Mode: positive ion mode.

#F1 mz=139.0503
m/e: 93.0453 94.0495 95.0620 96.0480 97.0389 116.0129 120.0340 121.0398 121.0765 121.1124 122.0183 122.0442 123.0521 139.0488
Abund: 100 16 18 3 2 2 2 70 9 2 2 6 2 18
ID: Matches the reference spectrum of Urocanic acid. Formula C6H6N2O2, ion [M+H]+, structure c1(C=CC(=O)O)c[nH]cn1. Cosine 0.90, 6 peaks. RT = 16 s.
Peaks:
m/z 139.0488 C6H7N2O2+ precursor
m/z 121.0398 C6H5N2O+ (H2O lost)
m/z 97.0389 C4H5N2O+ (C2H2O lost)
m/z 93.0453 C5H5N2+ (CH2O2 lost)

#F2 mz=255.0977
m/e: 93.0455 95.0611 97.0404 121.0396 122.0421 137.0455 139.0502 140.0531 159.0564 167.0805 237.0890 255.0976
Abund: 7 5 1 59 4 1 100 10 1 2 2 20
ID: The ion is C11H15N2O5+. (p = 0.99). RT = 21 s.
Peaks:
m/z 255.0976 C11H15N2O5+ precursor
m/z 139.0502 C6H7N2O2+ (C5H8O3 lost)
m/z 121.0396 C6H5N2O+ (C5H10O4 lost)
m/z 95.0611 C5H7N2+ (C6H8O5 lost)
m/z 93.0455 C5H5N2+ (C6H10O5 lost)

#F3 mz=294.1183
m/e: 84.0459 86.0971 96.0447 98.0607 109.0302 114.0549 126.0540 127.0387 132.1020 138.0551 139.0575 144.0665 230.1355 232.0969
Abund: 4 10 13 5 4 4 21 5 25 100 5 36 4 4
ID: Likely formula C11H19NO8 ([M+H]+, ion C11H20NO8+). (p = 0.97). RT = 22 s.
Ranked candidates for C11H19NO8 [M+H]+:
N-Acetylmuramic Acid, CC(=O)NC1C(O)OC(CO)C(O)C1OC(C)C(=O)O 0.49
none of these 0.51
Peaks:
m/z 138.0551 C7H8NO2+ (C4H12O6 lost)
m/z 132.1020 C6H14NO2+ (C5H6O6 lost)
m/z 127.0387 C6H7O3+ (C5H13NO5 lost)
m/z 126.0540 C6H8NO2+ (C5H12O6 lost)
m/z 98.0607 C5H8NO+ (C6H12O7 lost)
m/z 96.0447 C5H6NO+ (C6H14O7 lost)
m/z 86.0971 C5H12N+

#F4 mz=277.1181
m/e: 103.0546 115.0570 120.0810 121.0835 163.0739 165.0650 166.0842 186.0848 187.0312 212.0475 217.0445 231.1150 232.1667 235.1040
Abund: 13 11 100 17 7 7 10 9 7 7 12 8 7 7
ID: The ion is C14H17N2O4+. Class: Carboxylic acids and derivatives. (p = 0.98). RT = 168 s.
Ranked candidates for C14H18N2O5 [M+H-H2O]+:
Glutamylphenylalanine, NC(CCC(=O)NC(Cc1ccccc1)C(=O)O)C(=O)O 0.28
none of these 0.72
Peaks:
m/z 165.0650 C8H9N2O2+ (C6H8O2 lost)
m/z 120.0810 C8H10N+ (C6H7NO4 lost)
m/z 103.0546 C8H7+ (C6H10N2O4 lost)

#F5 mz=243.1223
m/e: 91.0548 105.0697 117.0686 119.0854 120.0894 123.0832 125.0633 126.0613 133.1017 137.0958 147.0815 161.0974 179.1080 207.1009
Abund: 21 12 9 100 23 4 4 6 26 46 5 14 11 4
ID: Likely formula C12H18O5 ([M+H]+, ion C12H19O5+). (p = 0.94). RT = 177 s.
Peaks:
m/z 207.1009 C12H15O3+ (2 H2O lost)
m/z 137.0958 C9H13O+ (C3H6O4 lost)
m/z 133.1017 C10H13+ (C2H6O5 lost)
m/z 119.0854 C9H11+ (C3H8O5 lost)
m/z 105.0697 C8H9+ (C4H10O5 lost)
m/z 91.0548 C7H7+ (C5H12O5 lost)

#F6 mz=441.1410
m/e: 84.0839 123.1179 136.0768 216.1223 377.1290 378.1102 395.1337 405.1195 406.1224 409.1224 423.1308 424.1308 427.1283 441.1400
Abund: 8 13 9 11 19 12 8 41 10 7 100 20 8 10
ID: Ion C19H18FN8O4+; neutral C19H17FN8O4, RDBE 15; structure open. RT = 190 s.
Peaks:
m/z 441.1400 C19H18FN8O4+ precursor
m/z 427.1283 C18H16FN8O4+ (CH2 lost)
m/z 423.1308 C19H16FN8O3+ (H2O lost)
m/z 405.1195 C19H15N7O4+•
m/z 378.1102 C18H13FN7O2+ (CH5NO2 lost)
m/z 136.0768 C5H11FNO2+

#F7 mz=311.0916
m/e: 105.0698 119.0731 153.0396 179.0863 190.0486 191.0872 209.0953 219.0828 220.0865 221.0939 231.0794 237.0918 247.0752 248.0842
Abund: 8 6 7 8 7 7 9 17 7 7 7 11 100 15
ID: The ion is C18H15O5+. (p = 0.97). RT = 207 s.
Peaks:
m/z 247.0752 C17H11O2+ (CH2O2 + H2O lost)
m/z 237.0918 C16H13O2+ (C2H2O3 lost)
m/z 231.0794 C17H11O+ (CH4O4 lost)
m/z 209.0953 C15H13O+ (C3H2O4 lost)
m/z 179.0863 C14H11+ (C4H4O5 lost)
m/z 105.0698 C8H9+

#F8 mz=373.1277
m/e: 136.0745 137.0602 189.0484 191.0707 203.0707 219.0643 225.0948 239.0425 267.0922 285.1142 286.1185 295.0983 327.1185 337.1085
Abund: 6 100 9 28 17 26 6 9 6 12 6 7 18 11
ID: The ion is C20H21O7+. (p = 0.96). RT = 226 s.
Peaks:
m/z 219.0643 C12H11O4+ (C8H10O3 lost)
m/z 203.0707 C12H11O3+ (C8H10O4 lost)
m/z 191.0707 C11H11O3+ (C9H10O4 lost)
m/z 137.0602 C8H9O2+

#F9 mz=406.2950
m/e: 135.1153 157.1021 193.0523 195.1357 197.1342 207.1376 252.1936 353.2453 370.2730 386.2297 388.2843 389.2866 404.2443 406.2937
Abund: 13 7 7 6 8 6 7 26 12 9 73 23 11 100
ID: The ion is C24H40NO4+. (p = 0.96). RT = 249 s.
Peaks:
m/z 406.2937 C24H40NO4+ precursor
m/z 388.2843 C24H38NO3+ (H2O lost)
m/z 370.2730 C24H36NO2+ (2 H2O lost)
m/z 207.1376 C13H19O2+ (C11H21NO2 lost)
m/z 157.1021 C12H13+

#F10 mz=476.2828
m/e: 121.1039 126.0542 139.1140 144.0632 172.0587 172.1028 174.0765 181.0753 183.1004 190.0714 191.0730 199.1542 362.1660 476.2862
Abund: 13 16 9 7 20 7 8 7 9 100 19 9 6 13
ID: No annotation. RT = 254 s

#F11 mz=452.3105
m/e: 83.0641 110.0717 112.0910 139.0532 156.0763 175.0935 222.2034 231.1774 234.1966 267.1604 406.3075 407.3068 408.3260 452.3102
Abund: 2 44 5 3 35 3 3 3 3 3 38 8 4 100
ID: Likely formula C24H41N3O5 ([M+H]+, ion C24H42N3O5+). (p = 0.90). RT = 269 s.
Ranked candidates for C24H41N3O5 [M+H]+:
O=C(O)CCCCCCCCCCCCCCCCC(=O)NC(Cc1cnc[nH]1)C(=O)O (in silico) 0.12
O=C(CCCCCCCC1OC1CCCCCCCCO)NC(Cc1cnc[nH]1)C(=O)O (in silico) 0.04
none of these 0.84
Peaks:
m/z 452.3102 C24H42N3O5+ precursor
m/z 406.3075 C23H40N3O3+ (CH2O2 lost)
m/z 234.1966 C14H24N3+
m/z 156.0763 C6H10N3O2+
m/z 139.0532 C11H7+
m/z 110.0717 C5H8N3+

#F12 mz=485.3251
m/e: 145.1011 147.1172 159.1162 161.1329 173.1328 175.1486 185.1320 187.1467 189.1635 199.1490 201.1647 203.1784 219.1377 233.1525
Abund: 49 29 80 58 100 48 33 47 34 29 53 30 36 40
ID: Likely formula C30H44O5 ([M+H]+, ion C30H45O5+). (p = 0.80). RT = 302 s.
Peaks:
m/z 233.1525 C15H21O2+
m/z 219.1377 C14H19O2+
m/z 203.1784 C15H23+
m/z 189.1635 C14H21+
m/z 185.1320 C14H17+
m/z 175.1486 C13H19+
m/z 173.1328 C13H17+
m/z 161.1329 C12H17+
m/z 159.1162 C12H15+
m/z 147.1172 C11H15+
m/z 145.1011 C11H13+

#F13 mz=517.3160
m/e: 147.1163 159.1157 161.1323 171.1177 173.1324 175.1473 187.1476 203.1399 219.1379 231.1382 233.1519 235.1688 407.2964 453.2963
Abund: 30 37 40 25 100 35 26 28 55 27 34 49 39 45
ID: Likely formula C30H44O7 ([M+H]+, ion C30H45O7+). (p = 0.94). RT = 304 s.
Peaks:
m/z 235.1688 C15H23O2+
m/z 231.1382 C15H19O2+
m/z 219.1379 C14H19O2+
m/z 187.1476 C14H19+
m/z 175.1473 C13H19+
m/z 173.1324 C13H17+
m/z 171.1177 C13H15+
m/z 161.1323 C12H17+
m/z 147.1163 C11H15+

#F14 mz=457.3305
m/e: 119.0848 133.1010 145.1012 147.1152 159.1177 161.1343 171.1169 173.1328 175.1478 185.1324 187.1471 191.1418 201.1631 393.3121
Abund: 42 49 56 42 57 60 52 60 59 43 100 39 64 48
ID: The ion is C29H45O4+. Class: Prenol lipids. (p = 1.00). RT = 322 s.
Ranked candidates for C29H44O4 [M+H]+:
30-Norhederagenin, C=C1CCC2(C(=O)O)CCC3(C)C(=CCC4C5(C)CCC(O)C(C)(CO)C5CCC43C)C2C1 0.06
CC1=C2C3=CCC4C5(C)CC(O)C(O)C(C)C5CCC4(C)C3(C)CCC2(C(=O)O)CCC1C 0.05
none of these 0.89
Peaks:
m/z 201.1631 C15H21+
m/z 187.1471 C14H19+
m/z 185.1324 C14H17+
m/z 175.1478 C13H19+
m/z 173.1328 C13H17+
m/z 171.1169 C13H15+
m/z 159.1177 C12H15+
m/z 145.1012 C11H13+
m/z 133.1010 C10H13+
m/z 119.0848 C9H11+

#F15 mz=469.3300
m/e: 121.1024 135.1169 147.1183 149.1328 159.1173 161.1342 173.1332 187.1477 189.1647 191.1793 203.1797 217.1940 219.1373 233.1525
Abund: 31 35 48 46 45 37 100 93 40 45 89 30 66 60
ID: The ion is C30H45O4+. (p = 1.00). RT = 344 s.
Peaks:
m/z 233.1525 C15H21O2+
m/z 219.1373 C14H19O2+
m/z 217.1940 C16H25+
m/z 203.1797 C15H23+
m/z 191.1793 C14H23+
m/z 187.1477 C14H19+
m/z 173.1332 C13H17+
m/z 159.1173 C12H15+
m/z 149.1328 C11H17+
m/z 135.1169 C10H15+

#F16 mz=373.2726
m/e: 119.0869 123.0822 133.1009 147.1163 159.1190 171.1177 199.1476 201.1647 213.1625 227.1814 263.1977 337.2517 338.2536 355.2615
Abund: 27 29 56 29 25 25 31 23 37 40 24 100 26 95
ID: The ion is C24H37O3+. (p = 1.00). RT = 348 s.
Peaks:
m/z 355.2615 C24H35O2+ (H2O lost)
m/z 337.2517 C24H33O+ (2 H2O lost)
m/z 201.1647 C15H21+ (C9H16O3 lost)
m/z 199.1476 C15H19+ (C9H18O3 lost)
m/z 171.1177 C13H15+
m/z 147.1163 C11H15+
m/z 133.1009 C10H13+

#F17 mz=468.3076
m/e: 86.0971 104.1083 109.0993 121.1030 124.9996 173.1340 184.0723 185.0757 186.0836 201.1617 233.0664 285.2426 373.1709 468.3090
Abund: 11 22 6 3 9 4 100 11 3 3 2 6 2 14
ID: lysophosphatidylcholine; LPC 14:0; C22H46NO7P; [M+H]+. RT = 356 s.
Peaks:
m/z 468.3090 C22H47NO7P+ precursor
m/z 285.2426 C17H33O3+ (C5H14NO4P lost)
m/z 184.0723 C5H15NO4P+
m/z 124.9996 C2H6O4P+
m/z 86.0971 C5H12N+

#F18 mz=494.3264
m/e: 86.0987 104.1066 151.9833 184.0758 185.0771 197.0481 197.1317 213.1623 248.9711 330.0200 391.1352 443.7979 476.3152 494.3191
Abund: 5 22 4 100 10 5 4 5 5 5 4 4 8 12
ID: No annotation. RT = 368 s

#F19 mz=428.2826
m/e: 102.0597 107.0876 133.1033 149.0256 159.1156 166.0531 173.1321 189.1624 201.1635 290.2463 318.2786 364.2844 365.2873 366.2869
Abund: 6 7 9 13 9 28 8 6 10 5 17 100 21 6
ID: Likely formula C23H41NO4S ([M+H]+, ion C23H42NO4S+). (p = 0.93). RT = 402 s.
Peaks:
m/z 364.2844 C22H38NO3+ (CH4OS lost)
m/z 318.2786 C21H36NO+ (C2H6O3S lost)
m/z 201.1635 C15H21+
m/z 173.1321 C13H17+
m/z 166.0531 C5H12NO3S+

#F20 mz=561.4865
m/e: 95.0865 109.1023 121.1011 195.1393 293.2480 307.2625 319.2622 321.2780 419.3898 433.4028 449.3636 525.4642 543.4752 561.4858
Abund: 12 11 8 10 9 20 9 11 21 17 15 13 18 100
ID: The ion is C36H65O4+. (p = 1.00). RT = 405 s.
Peaks:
m/z 561.4858 C36H65O4+ precursor
m/z 543.4752 C36H63O3+ (H2O lost)
m/z 525.4642 C36H61O2+ (2 H2O lost)
m/z 449.3636 C28H49O4+ (C8H16 lost)
m/z 433.4028 C29H53O2+ (C7H12O2 lost)
m/z 419.3898 C28H51O2+ (C8H14O2 lost)
m/z 321.2780 C21H37O2+
m/z 319.2622 C21H35O2+
m/z 307.2625 C20H35O2+
m/z 293.2480 C19H33O2+
m/z 121.1011 C9H13+
m/z 95.0865 C7H11+

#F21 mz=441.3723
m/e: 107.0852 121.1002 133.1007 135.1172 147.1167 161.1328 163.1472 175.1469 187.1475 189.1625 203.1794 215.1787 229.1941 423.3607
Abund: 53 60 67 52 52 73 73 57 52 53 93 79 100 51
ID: The ion is C30H49O2+. Class: Prenol lipids. (p = 1.00). RT = 438 s.
Peaks:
m/z 423.3607 C30H47O+ (H2O lost)
m/z 229.1941 C17H25+
m/z 215.1787 C16H23+
m/z 203.1794 C15H23+
m/z 187.1475 C14H19+
m/z 163.1472 C12H19+
m/z 161.1328 C12H17+
m/z 147.1167 C11H15+
m/z 135.1172 C10H15+
m/z 133.1007 C10H13+
m/z 121.1002 C9H13+
m/z 107.0852 C8H11+

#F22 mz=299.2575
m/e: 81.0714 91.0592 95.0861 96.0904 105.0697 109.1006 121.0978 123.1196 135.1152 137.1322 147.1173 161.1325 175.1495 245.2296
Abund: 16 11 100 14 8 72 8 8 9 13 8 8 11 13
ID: The ion is C18H35O3+. (p = 0.99). RT = 442 s.
Peaks:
m/z 161.1325 C12H17+ (C6H18O3 lost)
m/z 147.1173 C11H15+ (C7H20O3 lost)
m/z 137.1322 C10H17+ (C8H18O3 lost)
m/z 109.1006 C8H13+ (C10H22O3 lost)
m/z 105.0697 C8H9+ (C10H26O3 lost)
m/z 95.0861 C7H11+

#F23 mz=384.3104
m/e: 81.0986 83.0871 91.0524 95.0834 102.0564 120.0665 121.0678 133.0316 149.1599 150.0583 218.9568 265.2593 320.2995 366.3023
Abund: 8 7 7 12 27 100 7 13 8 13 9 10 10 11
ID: The ion is C22H42NO4+. Class: Carboxylic acids and derivatives. (p = 0.97). RT = 447 s.
Peaks:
m/z 120.0665 C4H10NO3+

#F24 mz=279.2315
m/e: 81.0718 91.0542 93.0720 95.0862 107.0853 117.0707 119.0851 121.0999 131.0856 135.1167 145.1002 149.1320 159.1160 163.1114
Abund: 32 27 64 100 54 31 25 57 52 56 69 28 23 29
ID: The ion is C18H31O2+. (p = 1.00). RT = 456 s.
Peaks:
m/z 163.1114 C11H15O+ (C7H16O lost)
m/z 149.1320 C11H17+ (C7H14O2 lost)
m/z 145.1002 C11H13+ (C7H18O2 lost)
m/z 135.1167 C10H15+ (C8H16O2 lost)
m/z 131.0856 C10H11+ (C8H20O2 lost)
m/z 119.0851 C9H11+ (C9H20O2 lost)
m/z 117.0707 C9H9+ (C9H22O2 lost)
m/z 107.0853 C8H11+ (C10H20O2 lost)
m/z 95.0862 C7H11+ (C11H20O2 lost)
m/z 91.0542 C7H7+ (C11H24O2 lost)

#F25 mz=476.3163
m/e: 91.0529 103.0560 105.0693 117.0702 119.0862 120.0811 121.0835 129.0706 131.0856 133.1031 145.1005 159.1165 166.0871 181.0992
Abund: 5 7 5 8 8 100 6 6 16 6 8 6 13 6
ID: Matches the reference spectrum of FA 22:6 amide of phenylalanine: C31H41NO3, ion [M+H]+. (N-acyl amide). RT = 471 s.
Peaks:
m/z 166.0871 C9H12NO2+
m/z 159.1165 C12H15+
m/z 145.1005 C11H13+
m/z 131.0856 C10H11+
m/z 129.0706 C10H9+
m/z 120.0811 C8H10N+
m/z 119.0862 C9H11+
m/z 117.0702 C9H9+
m/z 105.0693 C8H9+

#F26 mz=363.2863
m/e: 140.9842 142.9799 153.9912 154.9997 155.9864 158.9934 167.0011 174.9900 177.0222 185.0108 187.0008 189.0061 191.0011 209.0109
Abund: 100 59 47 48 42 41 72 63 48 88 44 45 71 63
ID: No confident match or formula. RT = 471 s

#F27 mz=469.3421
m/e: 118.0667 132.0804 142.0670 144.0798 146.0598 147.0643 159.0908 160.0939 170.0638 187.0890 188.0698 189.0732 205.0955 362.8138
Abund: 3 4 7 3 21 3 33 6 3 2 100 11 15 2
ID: [M+H]+ of FA 18:1 amide of tryptophan, C29H44N2O3; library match, given at the level the spectrum supports. RT = 486 s.
Peaks:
m/z 188.0698 C11H10NO2+
m/z 159.0908 C10H11N2+
m/z 146.0598 C9H8NO+
m/z 144.0798 C10H10N+
m/z 132.0804 C9H10N+

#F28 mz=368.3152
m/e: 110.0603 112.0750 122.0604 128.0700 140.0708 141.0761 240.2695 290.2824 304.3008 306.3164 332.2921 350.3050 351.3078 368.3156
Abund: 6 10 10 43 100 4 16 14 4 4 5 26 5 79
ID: The ion is C22H42NO3+. (p = 0.94). RT = 503 s.
Peaks:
m/z 368.3156 C22H42NO3+ precursor
m/z 350.3050 C22H40NO2+ (H2O lost)
m/z 306.3164 C21H40N+ (CH2O3 lost)
m/z 304.3008 C21H38N+ (CH2O2 + H2O lost)
m/z 240.2695 C16H34N+ (C6H8O3 lost)
m/z 140.0708 C7H10NO2+
m/z 128.0700 C6H10NO2+
m/z 122.0604 C7H8NO+
m/z 112.0750 C6H10NO+
m/z 110.0603 C6H8NO+

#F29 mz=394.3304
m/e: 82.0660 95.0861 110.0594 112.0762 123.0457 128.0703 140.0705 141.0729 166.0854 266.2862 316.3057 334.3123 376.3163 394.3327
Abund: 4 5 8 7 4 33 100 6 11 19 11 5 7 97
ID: The ion is C24H44NO3+. (p = 0.96). RT = 510 s.
Peaks:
m/z 394.3327 C24H44NO3+ precursor
m/z 166.0854 C9H12NO2+
m/z 140.0705 C7H10NO2+
m/z 128.0703 C6H10NO2+
m/z 112.0762 C6H10NO+
m/z 110.0594 C6H8NO+
m/z 95.0861 C7H11+
m/z 82.0660 C5H8N+

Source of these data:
Sample origin: Mus musculus
Acquired on: impact
Method: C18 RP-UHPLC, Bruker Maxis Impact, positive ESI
Material: caecum tissue
Extract: methanol-water (1:1)
Health: healthy
Title: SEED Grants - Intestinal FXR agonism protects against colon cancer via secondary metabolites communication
